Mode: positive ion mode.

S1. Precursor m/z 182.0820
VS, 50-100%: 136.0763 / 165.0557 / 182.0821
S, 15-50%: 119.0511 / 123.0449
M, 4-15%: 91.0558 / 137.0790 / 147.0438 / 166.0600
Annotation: [M+H]+ of Tyrosine (C9H11NO3); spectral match. NC(Cc1ccc(O)cc1)C(=O)O. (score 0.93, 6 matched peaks). Eluted at 0.6 min.
Peak assignments: 182.0821 = C9H12NO3+ precursor; 165.0557 = C9H9O3+ (loss of NH3); 147.0438 = C9H7O2+ (loss of H2O + NH3); 136.0763 = C8H10NO+ (loss of CH2O2); 123.0449 = C7H7O2+ (loss of C2H5NO)

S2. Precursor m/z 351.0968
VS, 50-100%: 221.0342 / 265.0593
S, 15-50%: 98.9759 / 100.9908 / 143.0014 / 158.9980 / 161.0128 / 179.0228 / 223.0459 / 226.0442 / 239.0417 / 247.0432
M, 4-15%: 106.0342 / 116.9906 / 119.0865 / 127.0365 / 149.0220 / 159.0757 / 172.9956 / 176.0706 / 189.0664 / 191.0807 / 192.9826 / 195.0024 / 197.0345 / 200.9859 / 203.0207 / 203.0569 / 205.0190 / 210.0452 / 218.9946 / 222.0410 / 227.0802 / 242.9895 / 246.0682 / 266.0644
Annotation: No annotation. Eluted at 0.6 min.

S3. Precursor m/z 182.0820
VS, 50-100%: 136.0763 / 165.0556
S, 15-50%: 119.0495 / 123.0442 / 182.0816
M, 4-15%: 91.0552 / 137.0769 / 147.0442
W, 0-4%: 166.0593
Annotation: Level 2: Tyrosine | C9H11NO3 | [M+H]+ | NC(Cc1ccc(O)cc1)C(=O)O. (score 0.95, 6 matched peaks). Eluted at 0.6 min.
Peak assignments: 182.0816 = C9H12NO3+ precursor; 165.0556 = C9H9O3+ (loss of NH3); 147.0442 = C9H7O2+ (loss of H2O + NH3); 136.0763 = C8H10NO+ (loss of CH2O2); 123.0442 = C7H7O2+ (loss of C2H5NO); 119.0495 = C8H7O+ (loss of CH5NO2); 91.0552 = C7H7+ (loss of C2H5NO3)

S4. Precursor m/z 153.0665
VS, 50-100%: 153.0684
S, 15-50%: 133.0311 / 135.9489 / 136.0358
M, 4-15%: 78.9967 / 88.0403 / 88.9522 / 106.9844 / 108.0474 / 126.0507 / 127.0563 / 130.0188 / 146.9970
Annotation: No confident match or formula. Eluted at 0.7 min.

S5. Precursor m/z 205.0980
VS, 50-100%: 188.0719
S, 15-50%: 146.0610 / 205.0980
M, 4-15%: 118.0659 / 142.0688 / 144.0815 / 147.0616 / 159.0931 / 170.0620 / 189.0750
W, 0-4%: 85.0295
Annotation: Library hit: Tryptophan; C11H12N2O2; [M+H]+; NC(Cc1c[nH]c2ccccc12)C(=O)O. The isomer O=C(O)CNCc1c[nH]c2ccccc12 fits about as well. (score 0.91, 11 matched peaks). Eluted at 0.7 min.
Peak assignments: 205.0980 = C11H13N2O2+ precursor; 188.0719 = C11H10NO2+ (loss of NH3); 159.0931 = C10H11N2+ (loss of CH2O2); 146.0610 = C9H8NO+ (loss of C2H5NO); 144.0815 = C10H10N+ (loss of CH3NO2); 118.0659 = C8H8N+ (loss of C3H5NO2)

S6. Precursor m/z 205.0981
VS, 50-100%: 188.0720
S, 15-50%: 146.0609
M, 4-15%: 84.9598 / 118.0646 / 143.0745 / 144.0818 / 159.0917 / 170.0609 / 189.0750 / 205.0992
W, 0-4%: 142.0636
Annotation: Tryptophan, C11H12N2O2, [M+H]+, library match (level 2). SMILES NC(Cc1c[nH]c2ccccc12)C(=O)O Ambiguous: O=C(O)CNCc1c[nH]c2ccccc12 fits too. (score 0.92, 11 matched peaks). Eluted at 0.8 min.
Peak assignments: 205.0992 = C11H13N2O2+ precursor; 188.0720 = C11H10NO2+ (loss of NH3); 170.0609 = C11H8NO+ (loss of H2O + NH3); 159.0917 = C10H11N2+ (loss of CH2O2); 146.0609 = C9H8NO+ (loss of C2H5NO); 144.0818 = C10H10N+ (loss of CH3NO2)

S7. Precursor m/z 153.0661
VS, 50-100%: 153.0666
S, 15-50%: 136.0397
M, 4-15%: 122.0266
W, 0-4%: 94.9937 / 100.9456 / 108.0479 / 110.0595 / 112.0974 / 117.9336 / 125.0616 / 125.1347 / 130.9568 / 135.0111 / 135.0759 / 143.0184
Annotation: C7H9N2O2+; most likely C7H8N2O2 as [M+H]+. No structure assigned. Confidence 0.95. Eluted at 0.9 min.
Ranked candidates for C7H8N2O2 [M+H]+: N1-Methyl-4-pyridone-3-carboxamide, Cn1ccc(=O)c(C(N)=O)c1, p=33%; 3-ethanimidoyl-4-hydroxy-1H-pyridin-2-one, CC(=N)c1c(O)cc[nH]c1=O, p=4%; none of these, p=63%
Peak assignments: 153.0666 = C7H9N2O2+ precursor; 136.0397 = C7H6NO2+ (loss of NH3)

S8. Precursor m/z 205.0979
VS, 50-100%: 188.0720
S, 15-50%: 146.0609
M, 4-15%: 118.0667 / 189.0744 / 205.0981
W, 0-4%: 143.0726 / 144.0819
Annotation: [M+H]+, C11H12N2O2, NC(Cc1c[nH]c2ccccc12)C(=O)O, Tryptophan [level 2] Alternative with the same formula: O=C(O)CNCc1c[nH]c2ccccc12. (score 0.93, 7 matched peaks). Eluted at 1.3 min.
Peak assignments: 205.0981 = C11H13N2O2+ precursor; 188.0720 = C11H10NO2+ (loss of NH3); 146.0609 = C9H8NO+ (loss of C2H5NO); 144.0819 = C10H10N+ (loss of CH3NO2)

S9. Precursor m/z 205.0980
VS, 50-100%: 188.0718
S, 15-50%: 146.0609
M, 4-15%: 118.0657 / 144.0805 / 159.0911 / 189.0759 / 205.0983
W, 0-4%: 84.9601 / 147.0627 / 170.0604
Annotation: Level 2: Tryptophan | C11H12N2O2 | [M+H]+ | NC(Cc1c[nH]c2ccccc12)C(=O)O The isomer O=C(O)CNCc1c[nH]c2ccccc12 fits about as well. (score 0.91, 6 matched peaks). Eluted at 1.4 min.
Peak assignments: 205.0983 = C11H13N2O2+ precursor; 188.0718 = C11H10NO2+ (loss of NH3); 170.0604 = C11H8NO+ (loss of H2O + NH3); 146.0609 = C9H8NO+ (loss of C2H5NO); 144.0805 = C10H10N+ (loss of CH3NO2); 118.0657 = C8H8N+ (loss of C3H5NO2)

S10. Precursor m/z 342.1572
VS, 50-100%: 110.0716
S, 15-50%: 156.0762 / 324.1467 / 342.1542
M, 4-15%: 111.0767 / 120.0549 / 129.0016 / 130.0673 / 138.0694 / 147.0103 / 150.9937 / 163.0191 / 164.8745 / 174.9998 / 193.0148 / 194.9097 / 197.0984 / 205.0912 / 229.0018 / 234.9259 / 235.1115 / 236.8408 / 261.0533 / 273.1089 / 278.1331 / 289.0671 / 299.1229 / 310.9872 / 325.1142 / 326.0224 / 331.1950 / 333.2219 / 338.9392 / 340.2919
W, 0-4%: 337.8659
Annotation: Composition C17H20N5O3+; not identified further. Confidence 0.94. Eluted at 1.6 min.
Peak assignments: 342.1542 = C17H20N5O3+ precursor; 324.1467 = C17H18N5O2+ (loss of H2O); 110.0716 = C5H8N3+

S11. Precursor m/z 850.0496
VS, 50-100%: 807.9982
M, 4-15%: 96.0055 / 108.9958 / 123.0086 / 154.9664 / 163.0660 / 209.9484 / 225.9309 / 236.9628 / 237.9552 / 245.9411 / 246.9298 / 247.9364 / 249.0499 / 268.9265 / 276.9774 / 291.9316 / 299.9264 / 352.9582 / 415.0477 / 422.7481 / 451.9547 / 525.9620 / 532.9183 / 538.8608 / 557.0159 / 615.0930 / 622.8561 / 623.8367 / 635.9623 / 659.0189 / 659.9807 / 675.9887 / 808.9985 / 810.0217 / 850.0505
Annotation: Unknown. Eluted at 1.7 min.

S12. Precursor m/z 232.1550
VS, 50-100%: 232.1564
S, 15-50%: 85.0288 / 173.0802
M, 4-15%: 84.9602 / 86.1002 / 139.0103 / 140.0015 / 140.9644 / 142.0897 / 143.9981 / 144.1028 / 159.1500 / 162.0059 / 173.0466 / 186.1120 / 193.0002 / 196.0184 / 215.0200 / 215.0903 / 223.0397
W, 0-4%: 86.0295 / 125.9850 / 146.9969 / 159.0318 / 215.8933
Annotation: CAR 4:0, C11H21NO4, [M+H]+; acylcarnitine by its class-specific fragments. Eluted at 1.8 min.
Peak assignments: 232.1564 = C11H22NO4+ precursor; 144.1028 = C7H14NO2+ (loss of C4H8O2); 85.0288 = C4H5O2+

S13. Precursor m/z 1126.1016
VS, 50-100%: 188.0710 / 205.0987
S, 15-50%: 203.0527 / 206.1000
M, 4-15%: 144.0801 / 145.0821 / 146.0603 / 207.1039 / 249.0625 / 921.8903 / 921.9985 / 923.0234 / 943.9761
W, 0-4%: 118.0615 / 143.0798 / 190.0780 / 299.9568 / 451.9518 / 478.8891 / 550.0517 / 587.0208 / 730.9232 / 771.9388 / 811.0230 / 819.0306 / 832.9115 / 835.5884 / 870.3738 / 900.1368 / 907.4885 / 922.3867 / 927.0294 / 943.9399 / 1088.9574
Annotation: Unassigned. Eluted at 1.8 min.

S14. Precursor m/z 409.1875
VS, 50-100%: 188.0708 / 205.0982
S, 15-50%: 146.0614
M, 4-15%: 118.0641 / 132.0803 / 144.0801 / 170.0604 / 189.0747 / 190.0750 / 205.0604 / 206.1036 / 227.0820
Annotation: Composition C22H25N4O4+; not identified further. Confidence 0.99. Eluted at 1.9 min.
Peak assignments: 227.0820 = C13H11N2O2+; 205.0982 = C11H13N2O2+; 188.0708 = C11H10NO2+; 170.0604 = C11H8NO+; 146.0614 = C9H8NO+

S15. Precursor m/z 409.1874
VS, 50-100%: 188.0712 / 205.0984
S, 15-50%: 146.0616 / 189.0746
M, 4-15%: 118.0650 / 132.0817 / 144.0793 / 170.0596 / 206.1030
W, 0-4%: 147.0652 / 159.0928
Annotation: Composition C22H25N4O4+; not identified further. Confidence 0.99. Eluted at 2.0 min.
Peak assignments: 205.0984 = C11H13N2O2+; 188.0712 = C11H10NO2+; 146.0616 = C9H8NO+; 132.0817 = C9H10N+; 118.0650 = C8H8N+

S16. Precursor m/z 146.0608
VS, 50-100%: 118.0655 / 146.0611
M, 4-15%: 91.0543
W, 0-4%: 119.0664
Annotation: Composition C9H8NO+; not identified further. Confidence 1.00. Eluted at 2.0 min.
Peak assignments: 146.0611 = C9H8NO+ precursor; 118.0655 = C8H8N+ (loss of CO); 91.0543 = C7H7+ (loss of C2HNO)

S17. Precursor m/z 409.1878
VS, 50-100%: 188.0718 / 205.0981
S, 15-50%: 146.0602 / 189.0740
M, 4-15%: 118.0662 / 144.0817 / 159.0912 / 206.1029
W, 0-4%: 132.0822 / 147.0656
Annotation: Composition C22H25N4O4+; not identified further. Class: Indoles and derivatives. Confidence 0.99. Eluted at 2.0 min.
Peak assignments: 205.0981 = C11H13N2O2+; 188.0718 = C11H10NO2+; 146.0602 = C9H8NO+; 144.0817 = C10H10N+; 118.0662 = C8H8N+

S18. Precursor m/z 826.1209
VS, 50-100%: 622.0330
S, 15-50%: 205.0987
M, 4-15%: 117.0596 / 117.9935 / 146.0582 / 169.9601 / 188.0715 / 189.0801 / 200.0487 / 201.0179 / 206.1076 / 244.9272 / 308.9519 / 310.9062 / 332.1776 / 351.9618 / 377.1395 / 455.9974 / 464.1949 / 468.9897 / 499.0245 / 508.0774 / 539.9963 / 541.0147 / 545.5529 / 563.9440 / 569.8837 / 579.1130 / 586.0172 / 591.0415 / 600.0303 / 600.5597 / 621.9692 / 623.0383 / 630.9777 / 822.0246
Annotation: No confident match or formula. Eluted at 2.0 min.

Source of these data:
Source: Homo sapiens
Mass spectrometer: maXis 4G
Preparation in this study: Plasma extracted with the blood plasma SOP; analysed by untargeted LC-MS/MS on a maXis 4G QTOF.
Study design: Blood plasma from a twin cohort with healthy individuals and patients with liver cirrhosis (NAFLD), plus mouse samples from germ-free and specific-pathogen-free animals, profiled by untargeted LC-MS metabolomics. The design supports comparing cirrhosis with healthy plasma.
Material: blood plasma
Clinical group: healthy
Title: Nobel twin study blood plasma
Repository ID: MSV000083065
